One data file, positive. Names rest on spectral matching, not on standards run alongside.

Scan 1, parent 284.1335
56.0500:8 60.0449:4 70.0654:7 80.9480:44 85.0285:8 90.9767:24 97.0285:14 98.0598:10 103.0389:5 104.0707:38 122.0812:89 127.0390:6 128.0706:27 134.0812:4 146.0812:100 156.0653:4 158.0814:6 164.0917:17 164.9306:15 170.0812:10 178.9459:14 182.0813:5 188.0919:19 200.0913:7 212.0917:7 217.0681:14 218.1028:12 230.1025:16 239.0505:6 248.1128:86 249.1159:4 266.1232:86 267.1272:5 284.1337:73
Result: C10H21NO8, [M+H]+: O=CC(NCC(O)C(O)CO)C(O)C(O)C(O)CO or an isomer (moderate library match). RT = 0.3 min.
Peak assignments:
- 284.1337 = precursor
- 266.1232 = C10H20NO7+ (H2O lost)
- 248.1128 = C10H18NO6+ (2 H2O lost)
- 230.1025 = C10H16NO5+ (3 H2O lost)
- 218.1028 = C9H16NO5+ (CH6O3 lost)
- 212.0917 = C10H14NO4+ (H8O4 lost)
- 200.0913 = C9H14NO4+ (CH8O4 lost)
- 188.0919 = C8H14NO4+ (C2H8O4 lost)
- 182.0813 = C9H12NO3+ (CH10O5 lost)
- 170.0812 = C8H12NO3+ (C2H10O5 lost)
- 164.0917 = C6H14NO4+ (C4H8O4 lost)
- 158.0814 = C7H12NO3+ (C3H10O5 lost)
- 156.0653 = C7H10NO3+ (C3H12O5 lost)
- 146.0812 = C6H12NO3+ (C4H10O5 lost)
- 134.0812 = C5H12NO3+ (C5H10O5 lost)
- 128.0706 = C6H10NO2+ (C4H12O6 lost)
- 127.0390 = C6H7O3+ (C4H15NO5 lost)
- 122.0812 = C4H12NO3+ (C6H10O5 lost)
- 104.0707 = C4H10NO2+ (C6H12O6 lost)
- 103.0389 = C4H7O3+ (C6H15NO5 lost)
- 98.0598 = C5H8NO+ (C5H14O7 lost)
- 97.0285 = C5H5O2+ (C5H17NO6 lost)
- 85.0285 = C4H5O2+ (C6H17NO6 lost)

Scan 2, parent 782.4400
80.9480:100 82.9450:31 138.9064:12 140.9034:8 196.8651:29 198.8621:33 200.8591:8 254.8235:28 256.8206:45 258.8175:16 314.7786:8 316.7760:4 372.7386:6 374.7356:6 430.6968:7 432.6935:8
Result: Not annotated. RT = 0.3 min

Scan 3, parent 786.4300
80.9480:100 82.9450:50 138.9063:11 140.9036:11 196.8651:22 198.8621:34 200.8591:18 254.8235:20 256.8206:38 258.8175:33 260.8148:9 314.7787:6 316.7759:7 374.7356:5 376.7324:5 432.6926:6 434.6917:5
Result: No confident match or formula. RT = 0.3 min

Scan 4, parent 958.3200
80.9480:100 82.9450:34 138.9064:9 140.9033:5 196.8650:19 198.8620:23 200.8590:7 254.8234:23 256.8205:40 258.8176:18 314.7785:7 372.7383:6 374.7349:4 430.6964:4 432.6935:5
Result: Not annotated. RT = 0.3 min

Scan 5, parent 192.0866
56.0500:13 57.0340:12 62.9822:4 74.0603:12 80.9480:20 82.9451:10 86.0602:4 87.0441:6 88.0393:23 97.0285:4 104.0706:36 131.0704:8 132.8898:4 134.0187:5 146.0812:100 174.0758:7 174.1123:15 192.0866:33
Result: C7H14NO5+; most likely C7H13NO5 as [M+H]+. No structure assigned. (p = 0.92). RT = 0.3 min.
Peak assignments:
- 192.0866 = precursor
- 174.0758 = C7H12NO4+ (H2O lost)
- 146.0812 = C6H12NO3+ (CH2O2 lost)
- 131.0704 = C6H11O3+ (CH3NO2 lost)
- 104.0706 = C4H10NO2+ (C3H4O3 lost)
- 97.0285 = C5H5O2+ (C2H9NO3 lost)
- 88.0393 = C3H6NO2+ (C4H8O3 lost)
- 87.0441 = C4H7O2+ (C3H7NO3 lost)
- 86.0602 = C4H8NO+ (C3H6O4 lost)
- 74.0603 = C3H8NO+ (C4H6O4 lost)
- 57.0340 = C3H5O+ (C4H9NO4 lost)
- 56.0500 = C3H6N+ (C4H8O5 lost)
Structure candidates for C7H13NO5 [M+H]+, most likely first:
- CC1(C(=O)O)NC(CO)(CO)CO1: 0.34
- none of these: 0.66

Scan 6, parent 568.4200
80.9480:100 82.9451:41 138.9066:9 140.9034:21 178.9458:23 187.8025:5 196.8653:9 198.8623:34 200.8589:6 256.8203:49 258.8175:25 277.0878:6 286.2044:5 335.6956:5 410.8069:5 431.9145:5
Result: No confident match or formula. RT = 0.3 min

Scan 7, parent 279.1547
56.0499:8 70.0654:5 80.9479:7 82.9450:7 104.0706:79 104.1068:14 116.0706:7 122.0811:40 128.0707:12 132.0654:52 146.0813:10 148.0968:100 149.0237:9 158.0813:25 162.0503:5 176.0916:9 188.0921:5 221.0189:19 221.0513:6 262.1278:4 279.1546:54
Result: Ion formula C11H23N2O6+; adduct and structure open. (p = 0.98). RT = 0.3 min.
Peak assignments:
- 279.1546 = precursor
- 262.1278 = C11H20NO6+ (NH3 lost)
- 188.0921 = C8H14NO4+ (C3H9NO2 lost)
- 176.0916 = C7H14NO4+ (C4H9NO2 lost)
- 158.0813 = C7H12NO3+ (C4H11NO3 lost)
- 149.0237 = C8H5O3+ (C3H18N2O3 lost)
- 148.0968 = C6H14NO3+ (C5H9NO3 lost)
- 146.0813 = C6H12NO3+ (C5H11NO3 lost)
- 132.0654 = C5H10NO3+ (C6H13NO3 lost)
- 128.0707 = C6H10NO2+ (C5H13NO4 lost)
- 122.0811 = C4H12NO3+ (C7H11NO3 lost)
- 116.0706 = C5H10NO2+ (C6H13NO4 lost)
- 104.1068 = C5H14NO+ (C6H9NO5 lost)
- 104.0706 = C4H10NO2+ (C7H13NO4 lost)
- 70.0654 = C4H8N+
- 56.0499 = C3H6N+

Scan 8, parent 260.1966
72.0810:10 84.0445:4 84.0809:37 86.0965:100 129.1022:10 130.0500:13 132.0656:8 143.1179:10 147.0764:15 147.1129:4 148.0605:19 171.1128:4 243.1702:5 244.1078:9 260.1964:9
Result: C12H26N3O3+; most likely C12H25N3O3 as [M+H]+. No structure assigned. (p = 0.97). RT = 0.4 min.
Peak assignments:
- 260.1964 = precursor
- 243.1702 = C12H23N2O3+ (NH3 lost)
- 171.1128 = C8H15N2O2+ (C4H11NO lost)
- 147.1129 = C6H15N2O2+ (C6H11NO lost)
- 147.0764 = C5H11N2O3+ (C7H15N lost)
- 143.1179 = C7H15N2O+ (C5H11NO2 lost)
- 132.0656 = C5H10NO3+ (C7H16N2 lost)
- 130.0500 = C5H8NO3+ (C7H18N2 lost)
- 129.1022 = C6H13N2O+ (C6H13NO2 lost)
- 86.0965 = C5H12N+ (C7H14N2O3 lost)
- 84.0809 = C5H10N+ (C7H16N2O3 lost)
- 84.0445 = C4H6NO+ (C8H20N2O2 lost)
- 72.0810 = C4H10N+ (C8H16N2O3 lost)
Structure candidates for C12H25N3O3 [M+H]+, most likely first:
- isoleucyl-lysine, CCC(C)C(N)C(=O)NC(CCCCN)C(=O)O: 0.17
- leucyllysine, CC(C)CC(N)C(=O)NC(CCCCN)C(=O)O: 0.10
- H-Lys-Leu-OH, CC(C)CC(NC(=O)C(N)CCCCN)C(=O)O: 0.04
- Lysyl-Isoleucine, CCC(C)C(NC(=O)C(N)CCCCN)C(=O)O: 0.04
- none of these: 0.65

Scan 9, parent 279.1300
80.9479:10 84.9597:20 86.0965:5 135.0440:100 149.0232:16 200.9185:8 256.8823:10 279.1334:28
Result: No confident match or formula. RT = 1.1 min

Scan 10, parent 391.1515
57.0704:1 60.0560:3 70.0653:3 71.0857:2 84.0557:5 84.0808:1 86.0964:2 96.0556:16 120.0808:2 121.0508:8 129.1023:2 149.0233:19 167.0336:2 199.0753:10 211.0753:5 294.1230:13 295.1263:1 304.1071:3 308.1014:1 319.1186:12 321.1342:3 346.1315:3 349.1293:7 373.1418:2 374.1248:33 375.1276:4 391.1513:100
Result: C20H19N6O3+; most likely C20H18N6O3 as [M+H]+. No structure assigned. (p = 0.93). RT = 1.5 min.
Peak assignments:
- 391.1513 = precursor
- 374.1248 = C20H16N5O3+ (NH3 lost)
- 373.1418 = C20H17N6O2+ (H2O lost)
- 349.1293 = C19H17N4O3+ (CH2N2 lost)
- 321.1342 = C18H17N4O2+ (C2H2N2O lost)
- 319.1186 = C18H15N4O2+ (C2H4N2O lost)
- 304.1071 = C18H14N3O2+ (C2H5N3O lost)
- 294.1230 = C17H16N3O2+ (C3H3N3O lost)
- 211.0753 = C14H11O2+ (C6H8N6O lost)
- 199.0753 = C13H11O2+ (C7H8N6O lost)
- 149.0233 = C8H5O3+
- 121.0508 = C5H5N4+
- 120.0808 = C8H10N+
- 96.0556 = C4H6N3+
- 84.0808 = C5H10N+
- 84.0557 = C3H6N3+
- 71.0857 = C5H11+
- 70.0653 = C4H8N+
- 57.0704 = C4H9+

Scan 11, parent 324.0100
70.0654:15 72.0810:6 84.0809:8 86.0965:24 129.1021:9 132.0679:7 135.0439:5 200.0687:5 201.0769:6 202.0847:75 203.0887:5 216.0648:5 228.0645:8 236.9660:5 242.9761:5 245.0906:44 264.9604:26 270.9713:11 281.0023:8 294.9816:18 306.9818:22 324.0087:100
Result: C11H11BrN5O2+; most likely C11H10BrN5O2 as [M+H]+. No structure assigned. (p = 0.96). RT = 1.6 min.
Peak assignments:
- 324.0087 = precursor
- 306.9818 = C11H8BrN4O2+ (NH3 lost)
- 294.9816 = C10H8BrN4O2+ (CH3N lost)
- 281.0023 = C10H10BrN4O+ (HNCO lost)
- 264.9604 = C10H6BrN2O2+ (CH5N3 lost)
- 245.0906 = C11H11N5O2+•
- 242.9761 = C8H8BrN2O2+ (C3H3N3 lost)
- 236.9660 = C9H6BrN2O+ (C2H5N3O lost)
- 228.0645 = C11H8N4O2+•
- 202.0847 = C10H10N4O+•
- 201.0769 = C10H9N4O+ (CH2BrNO lost)
- 135.0439 = C8H7O2+ (C3H4BrN5 lost)
- 70.0654 = C4H8N+
Structure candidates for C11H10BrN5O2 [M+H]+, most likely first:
- 10Z-Hymenialdisine, NC1=NC(=O)C(=C2CCNC(=O)c3[nH]c(Br)cc32)N1: 0.30
- Nc1nc(O)c(C2=CCNC(=O)c3[nH]cc(Br)c32)[nH]1: 0.19
- none of these: 0.51

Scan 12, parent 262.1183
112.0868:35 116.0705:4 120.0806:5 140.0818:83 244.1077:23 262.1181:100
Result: Ion formula C13H16N3O3+; adduct and structure open. (p = 0.95). RT = 1.6 min.
Peak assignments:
- 262.1181 = precursor
- 244.1077 = C13H14N3O2+ (H2O lost)
- 140.0818 = C6H10N3O+ (C7H6O2 lost)
- 120.0806 = C8H10N+ (C5H6N2O3 lost)
- 116.0705 = C5H10NO2+ (C8H6N2O lost)
- 112.0868 = C5H10N3+ (C8H6O3 lost)

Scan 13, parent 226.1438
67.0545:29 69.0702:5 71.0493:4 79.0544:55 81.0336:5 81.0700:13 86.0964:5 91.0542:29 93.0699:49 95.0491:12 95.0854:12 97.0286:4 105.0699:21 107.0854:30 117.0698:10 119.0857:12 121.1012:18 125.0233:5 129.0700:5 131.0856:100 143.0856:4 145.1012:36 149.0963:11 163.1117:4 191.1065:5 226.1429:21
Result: Ion formula C12H20NO3+; adduct and structure open. (p = 1.00). RT = 1.7 min.
Peak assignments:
- 226.1429 = precursor
- 191.1065 = C12H15O2+ (H2O + NH3 lost)
- 163.1117 = C11H15O+ (CH5NO2 lost)
- 149.0963 = C10H13O+ (C2H7NO2 lost)
- 145.1012 = C11H13+ (CH7NO3 lost)
- 143.0856 = C11H11+ (CH9NO3 lost)
- 131.0856 = C10H11+ (C2H9NO3 lost)
- 129.0700 = C10H9+ (C2H11NO3 lost)
- 125.0233 = C6H5O3+ (C6H15N lost)
- 121.1012 = C9H13+ (C3H7NO3 lost)
- 119.0857 = C9H11+ (C3H9NO3 lost)
- 117.0698 = C9H9+ (C3H11NO3 lost)
- 107.0854 = C8H11+ (C4H9NO3 lost)
- 105.0699 = C8H9+ (C4H11NO3 lost)
- 97.0286 = C5H5O2+ (C7H15NO lost)
- 95.0854 = C7H11+ (C5H9NO3 lost)
- 95.0491 = C6H7O+ (C6H13NO2 lost)
- 93.0699 = C7H9+ (C5H11NO3 lost)
- 91.0542 = C7H7+ (C5H13NO3 lost)
- 81.0700 = C6H9+ (C6H11NO3 lost)
- 81.0336 = C5H5O+ (C7H15NO2 lost)
- 79.0544 = C6H7+ (C6H13NO3 lost)
- 71.0493 = C4H7O+ (C8H13NO2 lost)
- 69.0702 = C5H9+ (C7H11NO3 lost)
- 67.0545 = C5H7+ (C7H13NO3 lost)

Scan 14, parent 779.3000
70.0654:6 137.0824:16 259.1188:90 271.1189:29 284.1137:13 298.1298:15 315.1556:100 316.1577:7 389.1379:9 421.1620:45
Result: Unassigned. RT = 1.7 min

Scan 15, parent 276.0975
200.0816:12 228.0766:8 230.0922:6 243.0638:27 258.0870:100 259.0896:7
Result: C13H14N3O4+; most likely C13H13N3O4 as [M+H]+. No structure assigned. (p = 0.94). RT = 1.7 min.
Peak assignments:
- 258.0870 = C13H12N3O3+ (H2O lost)
- 243.0638 = C12H9N3O3+•
- 230.0922 = C12H12N3O2+ (CH2O2 lost)
- 228.0766 = C12H10N3O2+ (CH4O2 lost)
- 200.0816 = C11H10N3O+ (C2H4O3 lost)

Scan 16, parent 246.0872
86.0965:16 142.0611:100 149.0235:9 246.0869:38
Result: Best ion formula, uncertain: C12H12N3O3+. Another ion of the same compound would help confirm this. (p = 0.72). RT = 1.7 min.
Peak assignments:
- 246.0869 = precursor
- 149.0235 = C8H5O3+ (C4H7N3 lost)
- 142.0611 = C5H8N3O2+ (C7H4O lost)

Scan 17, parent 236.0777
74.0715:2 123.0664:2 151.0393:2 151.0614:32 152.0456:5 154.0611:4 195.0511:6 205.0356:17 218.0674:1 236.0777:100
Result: C9H10N5O3+; most likely C9H9N5O3 as [M+H]+. No structure assigned. (p = 0.89). RT = 1.7 min.
Peak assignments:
- 236.0777 = precursor
- 218.0674 = C9H8N5O2+ (H2O lost)
- 205.0356 = C8H5N4O3+ (CH5N lost)
- 195.0511 = C7H7N4O3+ (C2H3N lost)
- 154.0611 = C6H8N3O2+ (C3H2N2O lost)
- 152.0456 = C6H6N3O2+ (C3H4N2O lost)
- 151.0614 = C6H7N4O+ (C3H3NO2 lost)
- 123.0664 = C5H7N4+ (C4H3NO3 lost)

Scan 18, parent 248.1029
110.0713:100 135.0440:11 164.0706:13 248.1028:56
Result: C12H14N3O3+; most likely C12H13N3O3 as [M+H]+. No structure assigned. (p = 0.97). RT = 1.7 min.
Peak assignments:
- 248.1028 = precursor
- 164.0706 = C9H10NO2+ (C3H4N2O lost)
- 135.0440 = C8H7O2+ (C4H7N3O lost)
- 110.0713 = C5H8N3+ (C7H6O3 lost)

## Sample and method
Source given for the study: environmental samples
Instrument: Q Exactive
Preparation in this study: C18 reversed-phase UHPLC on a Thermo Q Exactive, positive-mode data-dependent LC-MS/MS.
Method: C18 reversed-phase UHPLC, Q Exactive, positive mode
Title: EMP 500 Metabolomics
Keywords: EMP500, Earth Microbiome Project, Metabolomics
